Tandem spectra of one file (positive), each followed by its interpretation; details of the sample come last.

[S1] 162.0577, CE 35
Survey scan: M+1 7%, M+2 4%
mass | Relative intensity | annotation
56.050 | 5 | C3H6N+
58.066 | 8 | C3H8N+
70.066 | 8 | C4H8N+ (loss of C2H4O2S)
73.011 | 16 | C3H5S+ (loss of C3H7NO2)
74.060 | 2 | 
75.027 | 21 | C3H7S+ (loss of C3H5NO2)
86.990 | 3 | 
90.037 | 29 | C3H8NS+ (loss of C3H4O2)
98.097 | 8 | C6H12N+ (loss of O2S)
99.026 | 6 | C5H7S+ (loss of CH5NO2)
100.039 | 4 | 
102.055 | 18 | C4H8NO2+ (loss of C2H4S)
105.034 | 2 | 
116.053 | 100 | C5H10NS+ (loss of CH2O2)
116.107 | 4 | 
128.071 | 2 | 
132.102 | 2 | 
134.063 | 4 | 
144.047 | 9 | C6H10NOS+ (loss of H2O)
144.101 | 8 | 
145.031 | 12 | C6H9O2S+ (loss of NH3)
162.058 | 76 | C6H12NO2S+ (precursor)
Call: The ion is C6H12NO2S+. It comes off at 2.7 min.
Structure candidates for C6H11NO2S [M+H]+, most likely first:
2-methyl-1,3-thiazinane-4-carboxylic acid, CC1NC(C(=O)O)CCS1 (7%)
2-(ethenylamino)-4-sulfanylbutanoic acid, C=CNC(CCS)C(=O)O (6%)
O=C1SCCC1NCCO (in silico) (5%)
not listed (82%)

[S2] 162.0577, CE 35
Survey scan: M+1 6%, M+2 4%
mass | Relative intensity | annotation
55.086 | 1 | 
56.050 | 5 | C3H6N+
58.066 | 2 | 
61.970 | 1 | 
70.066 | 7 | C4H8N+ (loss of C2H4O2S)
73.011 | 11 | C3H5S+ (loss of C3H7NO2)
74.060 | 2 | 
75.027 | 21 | C3H7S+ (loss of C3H5NO2)
90.037 | 28 | C3H8NS+ (loss of C3H4O2)
98.096 | 1 | 
99.026 | 3 | 
100.039 | 4 | C4H6NO2+ (loss of C2H6S)
102.055 | 20 | C4H8NO2+ (loss of C2H4S)
116.053 | 100 | C5H10NS+ (loss of CH2O2)
116.088 | 2 | 
128.070 | 2 | 
132.102 | 2 | 
134.063 | 2 | 
144.048 | 8 | C6H10NOS+ (loss of H2O)
145.032 | 3 | 
156.928 | 2 | 
162.058 | 67 | C6H12NO2S+ (precursor)
Call: The ion is C6H12NO2S+. It comes off at 3.1 min.
Structure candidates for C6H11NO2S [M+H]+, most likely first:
2-methyl-1,3-thiazinane-4-carboxylic acid, CC1NC(C(=O)O)CCS1 (7%)
2-(ethenylamino)-4-sulfanylbutanoic acid, C=CNC(CCS)C(=O)O (6%)
O=C1SCCC1NCCO (in silico) (5%)
not listed (82%)

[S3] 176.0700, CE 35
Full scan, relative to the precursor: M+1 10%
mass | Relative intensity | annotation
84.045 | 4 | 
130.031 | 2 | 
130.065 | 100 | C9H8N+ (loss of CH2O2)
130.085 | 3 | 
130.105 | 2 | 
176.070 | 7 | C10H10NO2+ (precursor)
Call: Likely formula C10H9NO2 ([M+H]+, ion C10H10NO2+). It comes off at 3.9 min.
Structure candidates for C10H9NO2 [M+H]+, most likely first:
Indole-3-acetic acid, O=C(O)Cc1c[nH]c2ccccc12 (27%)
not listed (73%)

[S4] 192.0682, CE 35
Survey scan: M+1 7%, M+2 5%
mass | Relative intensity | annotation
59.050 | 1 | 
69.070 | 1 | 
71.050 | 10 | C4H7O+
76.022 | 3 | 
98.097 | 9 | C6H12N+ (loss of CH2O3S)
99.081 | 2 | 
102.996 | 1 | 
103.021 | 100 | C4H7OS+ (loss of C3H7NO2)
103.050 | 2 | 
105.001 | 2 | 
115.076 | 1 | 
116.107 | 8 | C6H14NO+ (loss of CO2S)
122.027 | 18 | C3H8NO2S+ (loss of C4H6O)
146.060 | 4 | 
156.138 | 5 | 
174.058 | 1 | 
174.148 | 17 | 
175.042 | 2 | 
175.079 | 1 | 
Call: Likely formula C7H13NO3S ([M+H]+, ion C7H14NO3S+). It comes off at 3.9 min.
Structure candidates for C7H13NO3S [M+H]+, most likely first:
CC(=O)CCSCC(N)C(=O)O (in silico) (18%)
2-amino-3-(4-oxobutan-2-ylsulfanyl)propanoic acid, CC(CC=O)SCC(N)C(=O)O (7%)
not listed (75%)

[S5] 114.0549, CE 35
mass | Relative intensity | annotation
59.053 | 4 | 
66.975 | 4 | 
70.066 | 100 | C4H8N+ (loss of CO2)
88.076 | 8 | 
Call: The ion is C5H8NO2+. It comes off at 7.2 min.
Structure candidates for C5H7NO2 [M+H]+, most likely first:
3,4-Dihydro-2H-pyrrole-5-carboxylic acid, O=C(O)C1=NCCC1 (10%)
not listed (90%)

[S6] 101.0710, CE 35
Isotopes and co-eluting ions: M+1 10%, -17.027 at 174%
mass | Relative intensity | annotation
56.050 | 10 | C3H6N+ (loss of CH3NO)
59.061 | 1 | 
84.022 | 2 | 
84.045 | 100 | C4H6NO+ (loss of NH3)
84.065 | 2 | 
101.071 | 2 | C4H9N2O+ (precursor)
Call: The ion is C4H9N2O+. It comes off at 7.6 min.

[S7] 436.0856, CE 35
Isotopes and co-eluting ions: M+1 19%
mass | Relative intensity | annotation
56.966 | 4 | 
164.023 | 3 | 
190.039 | 3 | 
199.075 | 10 | C13H11O2+
200.023 | 3 | 
201.056 | 6 | 
217.085 | 10 | C13H13O3+
219.065 | 3 | 
225.054 | 36 | C14H9O3+
231.066 | 4 | C13H11O4+
243.065 | 63 | C14H11O4+
245.045 | 4 | C13H9O5+
251.035 | 4 | 
261.075 | 21 | C14H13O5+
266.082 | 3 | 
269.044 | 30 | C15H9O5+
287.054 | 100 | C15H11O6+
305.065 | 65 | C15H13O7+
310.071 | 3 | 
331.044 | 45 | C16H11O8+
331.083 | 3 | 
349.056 | 3 | 
Call: Formula only (level 4): ion C19H18NO11+; adduct uncertain. It comes off at 8.0 min.

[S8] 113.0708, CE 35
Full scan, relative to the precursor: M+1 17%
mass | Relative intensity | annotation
68.050 | 20 | C4H6N+ (loss of CH3NO)
70.066 | 100 | C4H8N+ (loss of HNCO)
71.069 | 26 | 
86.061 | 37 | C4H8NO+ (loss of HCN)
86.071 | 28 | 
Call: The ion is C5H9N2O+. It comes off at 8.2 min.

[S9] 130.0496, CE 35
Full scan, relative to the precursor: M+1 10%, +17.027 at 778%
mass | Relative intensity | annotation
60.887 | 6 | 
86.052 | 13 | 
86.061 | 25 | C4H8NO+ (loss of CO2)
86.097 | 67 | 
90.055 | 100 | 
114.055 | 9 | 
114.092 | 8 | 
Call: The ion is C5H8NO3+. Another ion of the same compound would help confirm this. It comes off at 8.6 min.

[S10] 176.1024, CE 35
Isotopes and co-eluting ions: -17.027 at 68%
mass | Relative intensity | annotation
63.053 | 30 | 
70.066 | 36 | C4H8N+
88.022 | 38 | 
113.071 | 42 | C5H9N2O+ (loss of CH5NO2)
135.077 | 32 | C4H11N2O3+ (loss of C2H3N)
159.077 | 100 | C6H11N2O3+ (loss of NH3)
Call: The ion is C6H14N3O3+. It comes off at 9.1 min.

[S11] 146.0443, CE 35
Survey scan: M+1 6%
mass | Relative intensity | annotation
60.045 | 14 | C2H6NO+ (loss of C3H2O3)
78.940 | 1 | 
88.017 | 2 | 
88.040 | 100 | C3H6NO2+ (loss of C2H2O2)
88.060 | 2 | 
100.022 | 2 | 
118.050 | 4 | C4H8NO3+ (loss of CO)
133.137 | 2 | 
146.044 | 9 | C5H8NO4+ (precursor)
Call: The ion is C5H8NO4+. May be an in-source fragment. It comes off at 9.2 min.

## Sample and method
Organism or sample type: Mus musculus
MS platform: Thermo Q Exactive Orbitrap
Health: normal pregnancy (euglycemic)
Treatment: 13C-glucose infusion of dam for 3 hours
Genotype: wild type dam
Material: maternal serum
Time: embryonic day 18
This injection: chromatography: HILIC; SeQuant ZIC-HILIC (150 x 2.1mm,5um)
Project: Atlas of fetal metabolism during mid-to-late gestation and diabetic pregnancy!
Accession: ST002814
